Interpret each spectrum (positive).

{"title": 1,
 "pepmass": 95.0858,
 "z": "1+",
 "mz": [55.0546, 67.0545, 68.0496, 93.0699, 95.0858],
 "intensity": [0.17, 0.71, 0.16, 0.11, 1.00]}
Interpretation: Ion formula C7H11+; adduct and structure open. (p = 0.99). Elutes at 1168 s. Collision energy 40.
Assigned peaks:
95.0858 precursor
67.0545 C5H7+
55.0546 C4H7+

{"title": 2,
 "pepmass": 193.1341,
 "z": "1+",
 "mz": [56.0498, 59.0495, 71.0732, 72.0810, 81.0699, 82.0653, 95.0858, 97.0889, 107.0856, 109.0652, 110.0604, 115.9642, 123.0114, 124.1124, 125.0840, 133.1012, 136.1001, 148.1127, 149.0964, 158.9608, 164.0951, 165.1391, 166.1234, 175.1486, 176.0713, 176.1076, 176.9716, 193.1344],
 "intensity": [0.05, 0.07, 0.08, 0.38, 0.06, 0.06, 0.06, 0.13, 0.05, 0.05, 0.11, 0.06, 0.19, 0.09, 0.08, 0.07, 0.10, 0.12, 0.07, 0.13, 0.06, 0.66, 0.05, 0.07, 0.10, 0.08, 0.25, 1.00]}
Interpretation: Ion formula C11H17N2O+; adduct and structure open. (p = 0.94). Elutes at 1164 s. Collision energy 40.
Assigned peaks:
193.1344 precursor
176.1076 C11H14NO+
166.1234 C10H16NO+
165.1391 C10H17N2+
149.0964 C10H13O+
148.1127 C10H14N+
136.1001 C8H12N2+•
133.1012 C10H13+
124.1124 C8H14N+
110.0604 C6H8NO+
109.0652 C7H9O+
107.0856 C8H11+
95.0858 C7H11+
82.0653 C5H8N+
81.0699 C6H9+
72.0810 C4H10N+
59.0495 C3H7O+
56.0498 C3H6N+

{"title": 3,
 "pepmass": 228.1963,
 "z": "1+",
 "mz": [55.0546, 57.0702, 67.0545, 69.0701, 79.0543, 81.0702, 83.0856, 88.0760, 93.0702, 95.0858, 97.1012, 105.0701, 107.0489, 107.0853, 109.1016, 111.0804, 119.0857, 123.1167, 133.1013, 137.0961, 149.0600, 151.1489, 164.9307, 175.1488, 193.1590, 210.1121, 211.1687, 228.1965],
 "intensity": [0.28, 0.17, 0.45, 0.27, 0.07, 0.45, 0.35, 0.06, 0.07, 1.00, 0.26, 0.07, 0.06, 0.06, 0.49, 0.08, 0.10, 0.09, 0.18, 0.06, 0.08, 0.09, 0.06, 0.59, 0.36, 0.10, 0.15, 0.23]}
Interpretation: Ion formula C13H26NO2+; adduct and structure open. (p = 1.00). Elutes at 1165 s. Collision energy 40.
Assigned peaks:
228.1965 precursor
193.1590 C13H21O+
175.1488 C13H19+
151.1489 C11H19+
133.1013 C10H13+
123.1167 C9H15+
119.0857 C9H11+
111.0804 C7H11O+
109.1016 C8H13+
107.0853 C8H11+
107.0489 C7H7O+
105.0701 C8H9+
97.1012 C7H13+
95.0858 C7H11+
93.0702 C7H9+
88.0760 C4H10NO+
83.0856 C6H11+
81.0702 C6H9+
79.0543 C6H7+
69.0701 C5H9+
67.0545 C5H7+
57.0702 C4H9+
55.0546 C4H7+

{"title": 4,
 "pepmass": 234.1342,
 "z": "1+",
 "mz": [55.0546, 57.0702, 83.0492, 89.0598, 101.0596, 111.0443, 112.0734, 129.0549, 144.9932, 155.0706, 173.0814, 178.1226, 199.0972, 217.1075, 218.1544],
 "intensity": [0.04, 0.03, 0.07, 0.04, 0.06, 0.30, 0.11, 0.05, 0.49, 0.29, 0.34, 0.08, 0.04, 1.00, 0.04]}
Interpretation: Ion formula C10H20NO5+; adduct and structure open. (p = 1.00). Elutes at 1165 s. Collision energy 40.
Assigned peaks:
217.1075 C10H17O5+
199.0972 C10H15O4+
173.0814 C8H13O4+
155.0706 C8H11O3+
129.0549 C6H9O3+
111.0443 C6H7O2+
101.0596 C5H9O2+
89.0598 C4H9O2+
83.0492 C5H7O+

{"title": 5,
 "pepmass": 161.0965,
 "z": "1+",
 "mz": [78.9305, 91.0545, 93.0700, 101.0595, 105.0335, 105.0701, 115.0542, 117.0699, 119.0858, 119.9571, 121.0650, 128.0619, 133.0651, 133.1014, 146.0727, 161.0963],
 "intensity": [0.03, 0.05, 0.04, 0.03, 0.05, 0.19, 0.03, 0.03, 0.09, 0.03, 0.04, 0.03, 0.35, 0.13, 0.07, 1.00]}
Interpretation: Ion formula C11H13O+; adduct and structure open. May be an in-source fragment. (p = 1.00). Elutes at 1165 s. Collision energy 40.
Assigned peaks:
161.0963 precursor
146.0727 C10H10O+•
133.1014 C10H13+
133.0651 C9H9O+
121.0650 C8H9O+
119.0858 C9H11+
117.0699 C9H9+
115.0542 C9H7+
105.0701 C8H9+
105.0335 C7H5O+
93.0700 C7H9+
91.0545 C7H7+

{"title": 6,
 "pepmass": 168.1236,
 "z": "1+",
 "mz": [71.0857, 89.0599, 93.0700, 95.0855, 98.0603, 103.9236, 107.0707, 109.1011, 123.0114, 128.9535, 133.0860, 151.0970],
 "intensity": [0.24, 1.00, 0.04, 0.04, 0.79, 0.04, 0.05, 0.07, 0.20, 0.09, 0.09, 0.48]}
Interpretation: Ion formula C6H18NO4+; adduct and structure open. (p = 1.00). Elutes at 1164 s. Collision energy 40.
Assigned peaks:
151.0970 C6H15O4+
133.0860 C6H13O3+
107.0707 C4H11O3+
89.0599 C4H9O2+
71.0857 C5H11+

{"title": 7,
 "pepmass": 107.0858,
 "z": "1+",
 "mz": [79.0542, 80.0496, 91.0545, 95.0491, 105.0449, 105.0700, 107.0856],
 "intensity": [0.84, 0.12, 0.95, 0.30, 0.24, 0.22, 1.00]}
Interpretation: Ion formula C8H11+; adduct and structure open. May be an in-source fragment. (p = 1.00). Elutes at 1166 s. Collision energy 40.
Assigned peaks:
107.0856 precursor
91.0545 C7H7+
79.0542 C6H7+

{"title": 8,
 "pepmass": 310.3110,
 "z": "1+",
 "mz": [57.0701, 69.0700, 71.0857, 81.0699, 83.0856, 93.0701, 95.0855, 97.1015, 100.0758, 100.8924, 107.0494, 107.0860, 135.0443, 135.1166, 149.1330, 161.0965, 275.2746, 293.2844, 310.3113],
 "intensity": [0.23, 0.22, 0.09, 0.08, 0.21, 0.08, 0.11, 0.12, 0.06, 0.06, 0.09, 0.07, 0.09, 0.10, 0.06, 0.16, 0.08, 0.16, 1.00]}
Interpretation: Ion formula C20H40NO+; adduct and structure open. (p = 0.97). Elutes at 1163 s. Collision energy 40.
Assigned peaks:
310.3113 precursor
293.2844 C20H37O+
275.2746 C20H35+
149.1330 C11H17+
135.1166 C10H15+
107.0860 C8H11+
100.0758 C5H10NO+
97.1015 C7H13+
95.0855 C7H11+
93.0701 C7H9+
83.0856 C6H11+
81.0699 C6H9+
71.0857 C5H11+
69.0700 C5H9+
57.0701 C4H9+

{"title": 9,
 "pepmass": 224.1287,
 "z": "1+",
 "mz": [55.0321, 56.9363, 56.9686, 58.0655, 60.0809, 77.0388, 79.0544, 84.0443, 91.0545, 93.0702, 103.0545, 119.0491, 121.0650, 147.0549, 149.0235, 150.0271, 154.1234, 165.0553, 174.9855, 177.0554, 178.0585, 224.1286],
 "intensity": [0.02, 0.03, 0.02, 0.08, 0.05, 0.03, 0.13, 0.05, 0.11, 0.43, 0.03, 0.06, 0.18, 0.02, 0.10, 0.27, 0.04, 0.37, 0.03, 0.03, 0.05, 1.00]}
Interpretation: Ion formula C12H18NO3+; adduct and structure open. (p = 1.00). Elutes at 1169 s. Collision energy 40.
Ranked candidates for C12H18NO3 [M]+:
tyrosine betaine, C[N+](C)(C)C(Cc1ccc(O)cc1)C(=O)O 0.10
C[N+](C)(C)CC(OC(=O)O)c1ccccc1 (in silico) 0.05
something else 0.85
Assigned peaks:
224.1286 precursor
165.0553 C9H9O3+
154.1234 C9H16NO+
121.0650 C8H9O+
119.0491 C8H7O+
103.0545 C8H7+
93.0702 C7H9+
91.0545 C7H7+
84.0443 C4H6NO+
79.0544 C6H7+
77.0388 C6H5+
60.0809 C3H10N+
58.0655 C3H8N+

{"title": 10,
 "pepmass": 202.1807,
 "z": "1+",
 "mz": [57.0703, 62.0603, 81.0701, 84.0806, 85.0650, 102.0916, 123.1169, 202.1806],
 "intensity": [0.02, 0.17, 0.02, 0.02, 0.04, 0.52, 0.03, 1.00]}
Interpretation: C11H23NO2, seen as [M+H]+. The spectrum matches 4-Hydroxy-1-(2-hydroxyethyl)-2,2,6,6-tetramethylpiperidine, C1(O)CC(C)(C)N(CCO)C(C)(C)C1 (MSI level 2). Elutes at 1168 s. Collision energy 40.
Assigned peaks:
202.1806 precursor
123.1169 C9H15+
102.0916 C5H12NO+
85.0650 C5H9O+
84.0806 C5H10N+ tetrahydropyridinium (piperidine type)
81.0701 C6H9+
62.0603 C2H8NO+

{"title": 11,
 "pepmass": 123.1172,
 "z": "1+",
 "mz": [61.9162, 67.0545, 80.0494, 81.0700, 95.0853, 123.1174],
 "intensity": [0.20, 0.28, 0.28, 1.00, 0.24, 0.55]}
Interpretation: Ion formula C9H15+; adduct and structure open. (p = 1.00). Elutes at 1168 s. Collision energy 40.
Assigned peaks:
123.1174 precursor
95.0853 C7H11+
81.0700 C6H9+
67.0545 C5H7+

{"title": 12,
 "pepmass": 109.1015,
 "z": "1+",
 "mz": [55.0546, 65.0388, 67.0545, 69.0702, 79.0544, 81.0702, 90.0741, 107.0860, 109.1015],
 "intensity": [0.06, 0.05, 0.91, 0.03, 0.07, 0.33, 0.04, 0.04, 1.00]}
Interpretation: Ion formula C8H13+; adduct and structure open. (p = 1.00). Elutes at 1161 s. Collision energy 40.
Assigned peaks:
109.1015 precursor
81.0702 C6H9+
79.0544 C6H7+
67.0545 C5H7+
65.0388 C5H5+
55.0546 C4H7+

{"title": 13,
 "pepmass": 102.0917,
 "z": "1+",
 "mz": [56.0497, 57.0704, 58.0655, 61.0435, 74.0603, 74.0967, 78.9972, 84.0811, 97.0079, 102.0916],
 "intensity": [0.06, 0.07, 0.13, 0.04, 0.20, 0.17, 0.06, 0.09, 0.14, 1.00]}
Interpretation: Ion formula C5H12NO+; adduct and structure open. Class: Carboxylic acids and derivatives. (p = 1.00). Elutes at 1164 s. Collision energy 40.
Assigned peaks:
102.0916 precursor
84.0811 C5H10N+
74.0967 C4H12N+
74.0603 C3H8NO+
58.0655 C3H8N+
57.0704 C4H9+
56.0497 C3H6N+

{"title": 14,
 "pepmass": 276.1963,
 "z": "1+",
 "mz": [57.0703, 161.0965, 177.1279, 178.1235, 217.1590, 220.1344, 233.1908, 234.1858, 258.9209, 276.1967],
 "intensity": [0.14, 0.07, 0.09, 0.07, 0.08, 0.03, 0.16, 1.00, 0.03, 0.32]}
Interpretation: Ion formula C17H26NO2+; adduct and structure open. (p = 0.93). Elutes at 1163 s. Collision energy 40.
Assigned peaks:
276.1967 precursor
234.1858 C15H24NO+
233.1908 C16H25O+
217.1590 C15H21O+
178.1235 C11H16NO+
177.1279 C12H17O+
161.0965 C11H13O+
57.0703 C4H9+

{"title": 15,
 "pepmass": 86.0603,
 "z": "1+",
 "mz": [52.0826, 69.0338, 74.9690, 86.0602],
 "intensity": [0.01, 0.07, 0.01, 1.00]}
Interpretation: Ion formula C4H8NO+; adduct and structure open. (p = 0.98). Elutes at 1170 s. Collision energy 40.
Assigned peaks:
86.0602 precursor
69.0338 C4H5O+

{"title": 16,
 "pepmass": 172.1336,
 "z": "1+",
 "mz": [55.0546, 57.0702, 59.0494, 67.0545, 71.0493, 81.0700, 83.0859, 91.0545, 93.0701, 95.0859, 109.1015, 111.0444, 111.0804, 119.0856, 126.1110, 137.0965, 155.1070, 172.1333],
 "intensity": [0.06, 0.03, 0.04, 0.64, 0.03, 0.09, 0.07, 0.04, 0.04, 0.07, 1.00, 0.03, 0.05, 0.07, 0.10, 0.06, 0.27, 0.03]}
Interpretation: Ion formula C9H18NO2+; adduct and structure open. (p = 1.00). Elutes at 1163 s. Collision energy 40.
Assigned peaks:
172.1333 precursor
155.1070 C9H15O2+
137.0965 C9H13O+
119.0856 C9H11+
111.0804 C7H11O+
109.1015 C8H13+
95.0859 C7H11+
91.0545 C7H7+
83.0859 C6H11+
81.0700 C6H9+
67.0545 C5H7+
55.0546 C4H7+

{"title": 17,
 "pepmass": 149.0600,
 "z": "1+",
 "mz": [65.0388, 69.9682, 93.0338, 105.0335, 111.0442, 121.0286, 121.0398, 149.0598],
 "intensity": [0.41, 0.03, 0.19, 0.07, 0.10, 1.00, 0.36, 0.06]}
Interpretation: Ion formula C9H9O2+; adduct and structure open. (p = 1.00). Elutes at 1160 s. Collision energy 40.
Ranked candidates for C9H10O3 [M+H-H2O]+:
Ethyl salicylate, CCOC(=O)c1ccccc1O 0.23
2-Ethoxybenzoic acid, CCOc1ccccc1C(=O)O 0.03
something else 0.74
Assigned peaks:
149.0598 precursor
121.0286 C7H5O2+
111.0442 C6H7O2+
105.0335 C7H5O+
93.0338 C6H5O+
65.0388 C5H5+

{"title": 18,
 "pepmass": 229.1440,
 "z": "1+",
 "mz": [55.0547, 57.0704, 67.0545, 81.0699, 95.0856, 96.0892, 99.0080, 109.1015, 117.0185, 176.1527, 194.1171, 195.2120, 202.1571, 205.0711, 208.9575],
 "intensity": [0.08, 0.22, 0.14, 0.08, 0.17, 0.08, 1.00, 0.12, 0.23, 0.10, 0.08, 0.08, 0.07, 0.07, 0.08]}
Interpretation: Likely formula C12H20O4 ([M+H]+, ion C12H21O4+). (p = 0.95). Elutes at 1169 s. Collision energy 40.
Ranked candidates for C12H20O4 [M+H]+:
bis(2-methylpropyl) (E)-but-2-enedioate, CC(C)COC(=O)C=CC(=O)OCC(C)C 0.19
Dibutyl maleate, CCCCOC(=O)C=CC(=O)OCCCC 0.10
bis(2-methylpropyl) 2-methylidenepropanedioate, C=C(C(=O)OCC(C)C)C(=O)OCC(C)C 0.04
something else 0.67
Assigned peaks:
117.0185 C4H5O4+
109.1015 C8H13+
99.0080 C4H3O3+
95.0856 C7H11+
81.0699 C6H9+
67.0545 C5H7+
57.0704 C4H9+
55.0547 C4H7+

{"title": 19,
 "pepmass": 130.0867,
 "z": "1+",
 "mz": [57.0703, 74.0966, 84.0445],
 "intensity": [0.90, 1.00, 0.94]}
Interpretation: Likely formula C6H11NO2 ([M+H]+, ion C6H12NO2+). (p = 0.95). Elutes at 1170 s. Collision energy 40.
Ranked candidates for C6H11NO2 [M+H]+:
Pipecolic acid, O=C(O)C1CCCCN1 0.38
N-(2-methylpropyl)-2-oxoacetamide, CC(C)CNC(=O)C=O 0.04
something else 0.58
Assigned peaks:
84.0445 C4H6NO+
74.0966 C4H12N+
57.0703 C4H9+

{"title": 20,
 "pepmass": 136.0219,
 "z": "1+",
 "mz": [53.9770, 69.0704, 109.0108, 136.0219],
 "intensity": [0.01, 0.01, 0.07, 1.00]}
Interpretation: Ion formula C7H6NS+; adduct and structure open. (p = 0.92). Elutes at 1167 s. Collision energy 40.
Assigned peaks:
136.0219 precursor
109.0108 C6H5S+

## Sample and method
MS platform: Thermo Q Exactive HF-X Orbitrap
Preparation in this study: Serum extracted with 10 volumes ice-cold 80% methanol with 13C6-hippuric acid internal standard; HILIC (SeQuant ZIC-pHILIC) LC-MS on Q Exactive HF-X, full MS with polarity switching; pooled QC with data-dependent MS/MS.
Method: positive ion data-dependent MS/MS
Run type: pooled QC
Sample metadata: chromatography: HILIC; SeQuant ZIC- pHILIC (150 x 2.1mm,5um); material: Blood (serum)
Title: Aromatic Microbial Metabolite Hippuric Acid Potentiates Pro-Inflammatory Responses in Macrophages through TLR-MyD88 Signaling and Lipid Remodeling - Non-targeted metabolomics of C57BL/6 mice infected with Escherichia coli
